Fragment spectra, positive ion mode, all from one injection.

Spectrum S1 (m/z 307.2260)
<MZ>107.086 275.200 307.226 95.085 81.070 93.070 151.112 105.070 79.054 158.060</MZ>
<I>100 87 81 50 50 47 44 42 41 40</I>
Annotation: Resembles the [M+H-2H2O]+ spectrum of FA 18:2;O3 (m/z 293.2111); the precursor differs by +CH2. That gives C19H31O3+. Likely change: one more CH2 (methylated form or homolog). The link is tentative. RT 762 s.
Peaks:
79.054: C6H7+
81.070: C6H9+
93.070: C7H9+
95.085: C7H11+
105.070: C8H9+
107.086: C8H11+
151.112: C10H15O+
275.200: C18H27O2+ (loss of CH4O)
307.226: C19H31O3+ (precursor)

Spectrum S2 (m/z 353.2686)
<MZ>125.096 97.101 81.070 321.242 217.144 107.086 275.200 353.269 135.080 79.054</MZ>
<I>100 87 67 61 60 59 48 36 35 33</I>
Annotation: C21H37O4+; most likely C21H36O4 as [M+H]+. No structure assigned. RT 759 s.
Peaks:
79.054: C6H7+
81.070: C6H9+
97.101: C7H13+
107.086: C8H11+
125.096: C8H13O+
135.080: C9H11O+
217.144: C11H21O4+
275.200: C18H27O2+ (loss of C3H10O2)
321.242: C20H33O3+ (loss of CH4O)
353.269: C21H37O4+ (precursor)

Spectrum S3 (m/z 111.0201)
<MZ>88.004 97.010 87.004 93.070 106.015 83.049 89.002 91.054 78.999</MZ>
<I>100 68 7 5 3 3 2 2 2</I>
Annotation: No annotation. RT 759 s.

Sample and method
Organism: Solanum lycopersicum
Instrument: Q Exactive
Preparation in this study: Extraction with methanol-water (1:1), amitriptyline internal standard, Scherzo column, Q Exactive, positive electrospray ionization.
Sample: material: Seedling; method: Scherzo column, positive ESI, Q Exactive; extract: methanol-water (1:1); time: 24h
Dataset: Tomato Endophyte Positive Mode
Accession: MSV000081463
